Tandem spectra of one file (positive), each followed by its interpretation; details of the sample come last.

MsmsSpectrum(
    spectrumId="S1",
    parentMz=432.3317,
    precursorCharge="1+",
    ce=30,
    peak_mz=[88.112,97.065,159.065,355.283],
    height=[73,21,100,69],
    ion=["","C6H9O+","C7H11O4+","C21H39O4+ (loss of C2H7NO2)"]
)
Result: The ion is C23H46NO6+. It comes off at 5.1 min.

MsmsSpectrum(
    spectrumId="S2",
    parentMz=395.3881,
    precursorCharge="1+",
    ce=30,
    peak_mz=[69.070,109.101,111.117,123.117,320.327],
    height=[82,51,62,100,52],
    ion=["C5H9+","C8H13+","C8H15+","C9H15+",""]
)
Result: The ion is C26H51O2+. It comes off at 5.1 min.

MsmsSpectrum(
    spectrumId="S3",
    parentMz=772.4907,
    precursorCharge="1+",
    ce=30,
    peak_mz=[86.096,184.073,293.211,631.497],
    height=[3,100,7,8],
    ion=["","C5H15NO4P+","C18H29O3+",""]
)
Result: Level 3: PC 36:9 | C44H70NO8P | [M+H]+. It comes off at 5.1 min.

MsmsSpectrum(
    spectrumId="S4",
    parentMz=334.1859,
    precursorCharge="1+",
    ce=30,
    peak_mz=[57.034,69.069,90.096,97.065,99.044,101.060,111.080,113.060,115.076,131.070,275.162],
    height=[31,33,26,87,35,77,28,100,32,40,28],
    ion=["C3H5O+","C5H9+","","C6H9O+","C5H7O2+","C5H9O2+","C7H11O+","C6H9O2+","C6H11O2+","C6H11O3+",""]
)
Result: The ion is C15H28NO7+. It comes off at 5.1 min.

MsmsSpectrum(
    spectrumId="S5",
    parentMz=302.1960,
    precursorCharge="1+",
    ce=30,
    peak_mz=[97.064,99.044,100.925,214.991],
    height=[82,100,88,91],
    ion=["C6H9O+","C5H7O2+","",""]
)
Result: The ion is C15H28NO5+. It comes off at 5.1 min.

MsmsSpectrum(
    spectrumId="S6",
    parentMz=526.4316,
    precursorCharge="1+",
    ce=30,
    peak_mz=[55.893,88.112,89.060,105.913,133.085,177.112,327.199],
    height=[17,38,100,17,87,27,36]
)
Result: The ion is C27H60NO8+. Class: Organooxygen compounds. It comes off at 5.1 min.

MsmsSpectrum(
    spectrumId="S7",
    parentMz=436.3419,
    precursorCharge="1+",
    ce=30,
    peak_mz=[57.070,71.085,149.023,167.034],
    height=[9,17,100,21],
    ion=["C4H9+","C5H11+","C8H5O3+","C8H7O4+"]
)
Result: Ion C26H46NO4+, likely [M+NH4]+ of C26H42O4; structure open. Class: Benzene and substituted derivatives. It comes off at 5.1 min.

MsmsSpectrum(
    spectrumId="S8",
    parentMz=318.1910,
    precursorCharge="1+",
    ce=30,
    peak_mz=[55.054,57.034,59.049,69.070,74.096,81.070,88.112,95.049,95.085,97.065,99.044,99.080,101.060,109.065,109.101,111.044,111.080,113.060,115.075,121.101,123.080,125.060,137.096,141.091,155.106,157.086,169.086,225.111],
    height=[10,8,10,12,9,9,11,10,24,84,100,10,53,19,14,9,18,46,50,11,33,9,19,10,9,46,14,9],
    ion=["C4H7+","C3H5O+","C3H7O+","C5H9+","","C6H9+","","C6H7O+","C7H11+","C6H9O+","C5H7O2+","C6H11O+","C5H9O2+","C7H9O+","C8H13+","C6H7O2+","C7H11O+","C6H9O2+","C6H11O2+","C9H13+","C8H11O+","C7H9O2+","C9H13O+","C8H13O2+","C9H15O2+","C8H13O3+","C9H13O3+","C12H17O4+ (loss of C3H11NO2)"]
)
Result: The ion is C15H28NO6+. It comes off at 5.1 min.

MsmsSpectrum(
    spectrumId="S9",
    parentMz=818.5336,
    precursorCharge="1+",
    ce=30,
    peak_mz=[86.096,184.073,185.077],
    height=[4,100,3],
    ion=["C5H12N+","C5H15NO4P+",""]
)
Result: [M+H]+ of PC 38:8;O, C46H76NO9P. It comes off at 5.1 min.

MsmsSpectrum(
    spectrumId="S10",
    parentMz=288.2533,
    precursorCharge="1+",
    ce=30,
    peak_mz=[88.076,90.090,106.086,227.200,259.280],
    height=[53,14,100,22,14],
    ion=["C4H10NO+","C4H12NO+","C4H12NO2+","C14H27O2+ (loss of C2H7NO)",""]
)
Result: [M+H]+ of C16H33NO3: Lauryl diethanolamide, CCCCCCCCCCCC(=O)N(CCO)CCO, or an isomer much like it. It comes off at 5.1 min.
Structure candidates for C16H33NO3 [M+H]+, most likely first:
- Lauryl diethanolamide, CCCCCCCCCCCC(=O)N(CCO)CCO (0.16)
- something else (0.84)

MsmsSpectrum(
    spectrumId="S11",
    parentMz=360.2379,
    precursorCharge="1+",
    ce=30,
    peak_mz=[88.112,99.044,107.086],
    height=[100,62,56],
    ion=["C5H14N+","C5H7O2+","C8H11+"]
)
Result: The ion is C18H34NO6+. It comes off at 5.2 min.

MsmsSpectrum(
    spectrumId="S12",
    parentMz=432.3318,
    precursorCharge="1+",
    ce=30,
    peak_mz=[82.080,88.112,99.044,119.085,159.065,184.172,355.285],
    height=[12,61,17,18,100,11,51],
    ion=["","","C5H7O2+","C9H11+","C7H11O4+","","C21H39O4+ (loss of C2H7NO2)"]
)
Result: The ion is C23H46NO6+. Class: Glycerolipids. It comes off at 5.2 min.

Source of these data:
Organism: Caenorhabditis elegans
Mass spectrometer: Thermo Orbitrap ID-X Tribrid
Material: whole worms (day 1 adults)
Genotype: wild type
Time: day 1 adult
Method: positive mode lipidomics, C18
Medium: NGM plates with OP50, 51 mM NaCl
Sample metadata: sample source: C.Elegans tissue
Data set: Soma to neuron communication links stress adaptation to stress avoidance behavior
